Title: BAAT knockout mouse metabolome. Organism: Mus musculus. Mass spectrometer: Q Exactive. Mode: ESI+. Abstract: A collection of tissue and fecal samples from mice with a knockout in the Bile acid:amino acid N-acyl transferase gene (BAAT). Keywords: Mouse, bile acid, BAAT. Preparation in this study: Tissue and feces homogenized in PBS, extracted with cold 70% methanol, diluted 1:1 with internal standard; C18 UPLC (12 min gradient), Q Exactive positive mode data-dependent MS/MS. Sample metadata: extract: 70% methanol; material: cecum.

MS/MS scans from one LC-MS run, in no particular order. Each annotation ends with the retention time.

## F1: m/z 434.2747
(67.0545,0.217)(C5H7+) (79.0545,0.165)(C6H7+) (81.0700,0.167)(C6H9+) (93.0698,0.237)(C7H9+) (121.1011,0.413)(C9H13+) (139.1119,0.195)(C9H15O+) (163.1117,0.178)(C11H15O+) (227.1277,0.278)(C12H19O4+) (245.1379,1.000)(C12H21O5+) (381.2285,0.191)
ID: C21H40NO8+; most likely C21H36O8 as [M+NH4]+. No structure assigned. RT = 350 s

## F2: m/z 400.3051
(60.0810,0.175)(C3H10N+) (67.0544,0.209)(C5H7+) (69.0701,0.109)(C5H9+) (81.0699,0.477)(C6H9+) (85.0283,1.000)(C4H5O2+) (95.0855,0.280)(C7H11+) (105.0703,0.100)(C8H9+) (109.1013,0.127)(C8H13+) (221.1909,0.084) (400.3051,0.854)(precursor)
ID: Level 3: CAR 15:1;O | C22H41NO5 | [M+H]+. RT = 351 s

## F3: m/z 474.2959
(69.0698,0.065)(C5H9+) (70.0651,0.091)(C4H8N+) (86.0963,1.000)(C5H12N+) (105.0698,0.046)(C8H9+) (116.0705,0.278)(C5H10NO2+) (218.1534,0.124)(C14H20NO+) (229.1544,0.122)(C11H21N2O3+) (246.1486,0.163)(C15H20NO2+)
ID: C26H40N3O5+; most likely C26H39N3O5 as [M+H]+. No structure assigned. Likely class: Carboxylic acids and derivatives. RT = 364 s

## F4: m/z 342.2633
(60.0810,0.101)(C3H10N+) (85.0283,1.000)(C4H5O2+) (283.1898,0.061)(C16H27O4+ loss of C3H9N) (342.2632,0.490)(precursor)
ID: acylcarnitine; CAR 12:1; C19H35NO4; [M+H]+. RT = 357 s

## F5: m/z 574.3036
(60.0810,0.121)(C3H10N+) (67.0543,0.070)(C5H7+) (81.0698,0.049)(C6H9+) (85.0283,0.811)(C4H5O2+) (93.0696,0.051)(C7H9+) (95.0854,0.049)(C7H11+) (123.0439,0.496)(C7H7O2+) (144.1012,0.055)(C7H14NO2+) (333.2430,0.105)(C21H33O3+) (494.3467,1.000)(C28H48NO6+ loss of SO3)
ID: C28H48NO9S+; most likely C28H47NO9S as [M+H]+. No structure assigned. RT = 371 s.
Chance of each structure for C28H47NO9S [M+H]+: C[N+](C)(C)CC(CC(=O)[O-])OC(=O)CCCCCCCCCCCCCCc1cc(O)cc(OS(=O)(=O)O)c1 (in silico): 0.22; other: 0.78

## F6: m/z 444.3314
(60.0809,0.137)(C3H10N+) (81.0698,0.050)(C6H9+) (85.0283,1.000)(C4H5O2+) (138.0913,0.087)(C8H12NO+) (301.2368,0.076)(C17H33O4+) (444.3312,0.812)(precursor)
ID: acylcarnitine; CAR 17:1;O2; C24H45NO6; [M+H]+. RT = 359 s

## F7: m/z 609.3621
(67.0542,0.236)(C5H7+) (69.0699,0.182)(C5H9+) (81.0698,0.632)(C6H9+) (109.1012,0.963)(C8H13+) (145.1225,0.162)(C8H17O2+) (269.1893,0.166)(C19H25O+) (271.2056,0.260)(C19H27O+) (397.3104,0.198)(C27H41O2+) (415.3202,0.605)(C27H43O3+) (433.3303,1.000)(C27H45O4+)
ID: The ion is C33H53O10+. Likely class: Steroids and steroid derivatives. RT = 373 s

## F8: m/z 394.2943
(67.0543,0.395)(C5H7+) (69.0699,0.157)(C5H9+) (79.0540,0.163)(C6H7+) (81.0698,0.380)(C6H9+) (85.0283,1.000)(C4H5O2+) (93.0699,0.193)(C7H9+) (95.0855,0.321)(C7H11+) (277.2153,0.171)(C18H29O2+) (359.1891,0.220) (394.2947,0.731)(precursor)
ID: The ion is C23H40NO4+. Likely class: Fatty Acyls. RT = 380 s

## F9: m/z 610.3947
(69.0700,0.109)(C5H9+) (81.0699,0.176)(C6H9+) (95.0853,0.116)(C7H11+) (97.0649,0.231)(C6H9O+) (107.0852,0.109)(C8H11+) (141.0179,0.221)(C6H5O4+) (177.1268,0.190)(C12H17O+) (381.3152,0.141)(C27H41O+) (399.3243,0.408)(C27H43O2+) (417.3357,1.000)(C27H45O3+)
ID: C33H56NO9+; most likely C33H52O9 as [M+NH4]+. No structure assigned. Likely class: Steroids and steroid derivatives. RT = 393 s

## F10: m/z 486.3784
(55.0544,0.047)(C4H7+) (60.0809,0.098)(C3H10N+) (67.0544,0.086)(C5H7+) (69.0699,0.067)(C5H9+) (81.0698,0.109)(C6H9+) (85.0283,1.000)(C4H5O2+) (93.0697,0.041)(C7H9+) (95.0854,0.081)(C7H11+) (145.0499,0.054)(C6H9O4+) (486.3787,0.719)(precursor)
ID: Level 3: CAR 20:1;O2 | C27H51NO6 | [M+H]+. RT = 368 s

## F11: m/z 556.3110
(81.0698,0.160)(C6H9+) (137.0597,0.539)(C8H9O2+) (161.0595,0.132)(C10H9O2+) (163.0752,0.207)(C10H11O2+) (177.0909,1.000)(C11H13O2+) (191.1066,0.221)(C12H15O2+) (203.0706,0.115)(C12H11O3+) (327.2326,0.111)(C22H31O2+) (345.2421,0.760)(C22H33O3+) (363.2514,0.124)
ID: C28H46NO10+; most likely C28H42O10 as [M+NH4]+. No structure assigned. RT = 390 s

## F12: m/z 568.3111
(95.0855,0.101)(C7H11+) (109.1011,0.053)(C8H13+) (123.0803,0.065)(C8H11O+) (141.0182,0.058)(C6H5O4+) (151.0753,1.000)(C9H11O2+) (175.0753,0.104)(C11H11O2+) (191.1066,0.114)(C12H15O2+) (217.0858,0.105)(C13H13O3+) (291.0854,0.063)(C15H15O6+) (357.2417,0.142)(C23H33O3+)
ID: C29H46NO10+; most likely C29H42O10 as [M+NH4]+. No structure assigned. RT = 385 s

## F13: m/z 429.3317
(57.0701,0.212)(C4H9+) (60.0809,0.150)(C3H10N+) (67.0543,0.079)(C5H7+) (71.0856,0.151)(C5H11+) (81.0698,0.084)(C6H9+) (85.0282,0.133)(C4H5O2+) (95.0857,0.146)(C7H11+) (144.1018,0.072)(C7H14NO2+) (160.0604,0.078)(C6H10NO4+) (429.3315,1.000)(precursor)
ID: C23H45N2O5+; most likely C23H44N2O5 as [M+H]+. No structure assigned. Likely class: Carboxylic acids and derivatives. RT = 390 s.
Chance of each structure for C23H44N2O5 [M+H]+: CCCCCCCCCCCCCC(=O)NCC(=O)OC(CC(=O)[O-])C[N+](C)(C)C (in silico): 0.22; other: 0.78

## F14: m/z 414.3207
(60.0809,0.156)(C3H10N+) (67.0543,0.237)(C5H7+) (69.0699,0.191)(C5H9+) (81.0698,0.334)(C6H9+) (85.0284,0.126)(C4H5O2+) (95.0854,0.551)(C7H11+) (97.1011,0.119)(C7H13+) (109.1012,0.250)(C8H13+) (123.1168,0.129)(C9H15+) (414.3207,1.000)(precursor)
ID: The ion is C23H44NO5+. RT = 391 s

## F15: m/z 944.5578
(71.0491,0.674)(C4H7O+) (81.0699,0.317)(C6H9+) (85.0284,1.000)(C4H5O2+) (95.0855,0.613)(C7H11+) (109.1013,0.347)(C8H13+) (121.1014,0.306)(C9H13+) (129.0545,0.418)(C6H9O3+) (141.0183,0.312)(C6H5O4+) (147.0655,0.277)(C6H11O4+) (425.3769,0.654)(C30H49O+)
ID: [M+NH4]+ of C48H78O17; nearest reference C1(OC2OC(C(=O)O)C(O)C(O)C2OC2OC(CO)C(O)C(O)C2OC2OC(C)C(O)C(O)C2O)CCC2(C)C(CCC3(C)C2CC=C2C4CC(C)(C)CC(O)C4(C)CCC23C)C1(C)C, or a close isomer. Belongs to Lipids and lipid-like molecules > Prenol lipids. RT = 372 s

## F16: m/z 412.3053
(60.0809,0.231)(C3H10N+) (67.0544,0.192)(C5H7+) (79.0542,0.117)(C6H7+) (81.0699,0.162)(C6H9+) (85.0283,0.954)(C4H5O2+) (91.0541,0.101)(C7H7+) (93.0699,0.298)(C7H9+) (95.0854,0.137)(C7H11+) (107.0854,0.147)(C8H11+) (412.3053,1.000)(precursor)
ID: CAR 16:2;O, C23H41NO5, [M+H]+; acylcarnitine by its class-specific fragments. RT = 350 s

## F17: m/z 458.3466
(60.0810,0.130)(C3H10N+) (81.0698,0.050)(C6H9+) (85.0283,1.000)(C4H5O2+) (95.0855,0.053)(C7H11+) (315.2518,0.063)(C18H35O4+) (458.3469,0.686)(precursor)
ID: acylcarnitine; CAR 18:1;O2; C25H47NO6; [M+H]+. RT = 371 s

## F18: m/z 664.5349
(67.0542,0.369)(C5H7+) (69.0698,0.207)(C5H9+) (81.0699,0.654)(C6H9+) (93.0698,0.212)(C7H9+) (95.0854,0.639)(C7H11+) (109.1011,0.351)(C8H13+) (121.1016,0.166)(C9H13+) (261.2212,0.189)(C18H29O+) (279.2317,0.809)(C18H31O2+) (297.2420,1.000)(C18H33O3+)
ID: C36H74NO9+; most likely C36H70O9 as [M+NH4]+. No structure assigned. Likely class: Fatty Acyls. RT = 396 s

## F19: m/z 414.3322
(57.0701,0.040)(C4H9+) (71.0855,0.046)(C5H11+) (84.0807,1.000)(C5H10N+) (95.0854,0.044)(C7H11+) (129.1023,0.365)(C6H13N2O+) (130.0863,0.322)(C6H12NO2+) (147.1127,0.247)(C6H15N2O2+) (204.1342,0.072) (414.3321,0.700)(precursor)
ID: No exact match. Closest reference: C10:0 N-Acyl Lysine, CCCCCCCCCC(=O)NCCCCC(N)C(=O)O ([M+H]+ 301.2486), shifted by +113.0841 (+C6H11NO). Ion C22H44N3O4+, neutral C22H43N3O4. RT = 377 s

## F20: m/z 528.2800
(95.0853,0.089)(C7H11+) (123.0803,0.081)(C8H11O+) (151.0753,1.000)(C9H11O2+) (175.0753,0.102)(C11H11O2+) (191.1069,0.079)(C12H15O2+) (197.0803,0.159)(C10H13O4+) (271.0582,0.075) (272.0629,0.081) (317.2110,0.343)(C20H29O3+) (335.2206,0.153)(C20H31O4+)
ID: C26H42NO10+; most likely C26H38O10 as [M+NH4]+. No structure assigned. RT = 355 s

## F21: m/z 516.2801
(85.0284,0.042)(C4H5O2+) (95.0855,0.044)(C7H11+) (123.0440,1.000)(C7H7O2+) (137.0596,0.046)(C8H9O2+) (147.0440,0.098)(C9H7O2+) (163.0755,0.045)(C10H11O2+) (305.2107,0.484)(C19H29O3+) (323.2213,0.392)(C19H31O4+) (329.2112,0.055) (427.2106,0.044)(C25H31O6+ loss of H11NO4)
ID: C25H42NO10+; most likely C25H38O10 as [M+NH4]+. No structure assigned. RT = 357 s

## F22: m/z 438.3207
(60.0809,0.133)(C3H10N+) (67.0542,0.269)(C5H7+) (79.0542,0.122)(C6H7+) (81.0698,0.217)(C6H9+) (85.0284,0.158)(C4H5O2+) (93.0697,0.100)(C7H9+) (95.0855,0.251)(C7H11+) (109.1010,0.104)(C8H13+) (133.1013,0.102)(C10H13+) (438.3206,1.000)(precursor)
ID: CAR 18:3;O, C25H43NO5, [M+H]+; acylcarnitine by its class-specific fragments. RT = 390 s

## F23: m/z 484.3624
(60.0809,0.160)(C3H10N+) (67.0542,0.077)(C5H7+) (69.0698,0.067)(C5H9+) (81.0697,0.118)(C6H9+) (85.0283,0.997)(C4H5O2+) (93.0699,0.069)(C7H9+) (95.0854,0.085)(C7H11+) (121.1012,0.085)(C9H13+) (135.1167,0.065)(C10H15+) (484.3630,1.000)(precursor)
ID: Fragments are those of a acylcarnitine. Mass fits CAR 20:2;O2, C27H49NO6, as [M+H]+. RT = 384 s

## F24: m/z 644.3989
(67.0542,0.109)(C5H7+) (81.0698,0.172)(C6H9+) (93.0701,0.146)(C7H9+) (95.0856,0.223)(C7H11+) (107.0856,0.112)(C8H11+) (109.1012,0.129)(C8H13+) (135.1170,0.124)(C10H15+) (161.1325,0.115)(C12H17+) (215.1795,0.126)(C16H23+) (415.3199,1.000)(C27H43O3+)
ID: C33H58NO11+; most likely C33H54O11 as [M+NH4]+. No structure assigned. Likely class: Steroids and steroid derivatives. RT = 385 s

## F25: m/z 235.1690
(81.0699,0.070)(C6H9+) (86.0967,0.245) (105.0701,0.090)(C8H9+) (119.0859,0.136)(C9H11+) (121.1009,0.083)(C9H13+) (133.1016,0.083)(C10H13+) (147.1169,0.107)(C11H15+ loss of C4H8O2) (161.8401,0.069) (217.1585,1.000)(C15H21O+ loss of H2O) (235.1684,0.402)(precursor)
ID: Formula only (level 4): ion C15H23O2+; adduct uncertain. RT = 364 s

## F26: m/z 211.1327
(55.0544,0.367)(C4H7+) (67.0543,0.289)(C5H7+) (79.0540,0.273)(C6H7+) (81.0334,1.000)(C5H5O+) (81.0698,0.332)(C6H9+) (83.0490,0.464)(C5H7O+) (83.0855,0.335)(C6H11+) (95.0490,0.345)(C6H7O+) (193.1220,0.617)(C12H17O2+ loss of H2O) (211.1313,0.349)(precursor)
ID: The ion is C12H19O3+. RT = 349 s

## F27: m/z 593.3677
(69.0698,0.152)(C5H9+) (81.0699,0.154)(C6H9+) (95.0854,0.126)(C7H11+) (97.0647,0.336)(C6H9O+) (109.1012,0.107)(C8H13+) (141.0181,0.182)(C6H5O4+) (177.1274,0.147)(C12H17O+) (381.3141,0.172)(C27H41O+) (399.3253,0.409)(C27H43O2+) (417.3354,1.000)(C27H45O3+)
ID: C33H53O9+; most likely C33H52O9 as [M+H]+. No structure assigned. Likely class: Steroids and steroid derivatives. RT = 394 s

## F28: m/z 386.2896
(55.0545,0.115)(C4H7+) (60.0810,0.149)(C3H10N+) (67.0543,0.297)(C5H7+) (81.0698,0.287)(C6H9+) (83.0855,0.207)(C6H11+) (85.0283,0.146)(C4H5O2+) (95.0855,0.700)(C7H11+) (109.1012,0.440)(C8H13+) (183.1744,0.115)(C12H23O+) (386.2894,1.000)(precursor)
ID: The ion is C21H40NO5+. RT = 363 s

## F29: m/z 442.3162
(55.0544,0.053)(C4H7+) (60.0809,0.145)(C3H10N+) (67.0543,0.042)(C5H7+) (69.0699,0.072)(C5H9+) (81.0697,0.056)(C6H9+) (85.0283,1.000)(C4H5O2+) (95.0853,0.050)(C7H11+) (144.1019,0.052)(C7H14NO2+)
ID: CAR 17:2;O2, C24H43NO6, [M+H]+; acylcarnitine by its class-specific fragments. RT = 367 s

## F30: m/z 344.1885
(57.0701,0.244)(C4H9+) (71.0855,0.282)(C5H11+) (81.0698,0.211)(C6H9+) (88.0393,0.194)(C3H6NO2+) (95.0855,0.238)(C7H11+) (155.1429,0.289)(C10H19O+) (222.1848,0.624)(C14H24NO+) (223.1689,0.276)(C14H23O2+) (239.1461,0.881)(C14H23OS+) (344.1884,1.000)(precursor)
ID: C17H30NO4S+; most likely C17H29NO4S as [M+H]+. No structure assigned. Likely class: Carboxylic acids and derivatives. RT = 352 s

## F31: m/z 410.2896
(60.0809,0.148)(C3H10N+) (67.0543,0.376)(C5H7+) (81.0698,0.141)(C6H9+) (85.0283,0.143)(C4H5O2+) (93.0699,0.162)(C7H9+) (109.1012,0.209)(C8H13+) (119.0855,0.180)(C9H11+) (133.1011,0.127)(C10H13+) (189.1637,0.120)(C14H21+) (410.2894,1.000)(precursor)
ID: The ion is C23H40NO5+. RT = 366 s

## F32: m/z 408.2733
(60.0809,0.166)(C3H10N+) (67.0542,0.141)(C5H7+) (79.0541,0.289)(C6H7+) (85.0284,0.133)(C4H5O2+) (93.0698,0.149)(C7H9+) (105.0699,0.126)(C8H9+) (107.0854,0.325)(C8H11+) (131.0853,0.109)(C10H11+) (145.1010,0.111)(C11H13+) (408.2729,1.000)(precursor)
ID: acylcarnitine; CAR 16:4;O; C23H37NO5; [M+H]+. RT = 352 s

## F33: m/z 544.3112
(69.0699,0.041)(C5H9+) (81.0698,0.040)(C6H9+) (95.0854,0.042)(C7H11+) (123.0440,1.000)(C7H7O2+) (147.0440,0.109)(C9H7O2+) (333.2420,0.464)(C21H33O3+) (351.2523,0.378)(C21H35O4+) (357.2415,0.052) (455.2397,0.042)
ID: C27H46NO10+; most likely C27H42O10 as [M+NH4]+. No structure assigned. RT = 387 s.
Chance of each structure for C27H42O10 [M+NH4]+: O=C(O)CCCCCCCCCCCCCCc1cc(O)cc(OC2OC(C(=O)O)C(O)C(O)C2O)c1 (in silico): 0.22; other: 0.78

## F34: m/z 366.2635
(60.0810,0.139)(C3H10N+) (67.0542,0.080)(C5H7+) (79.0540,0.059)(C6H7+) (81.0697,0.070)(C6H9+) (85.0283,1.000)(C4H5O2+) (93.0700,0.076)(C7H9+) (95.0854,0.079)(C7H11+) (121.1012,0.055)(C9H13+) (366.2633,0.567)(precursor)
ID: The ion is C21H36NO4+. RT = 354 s
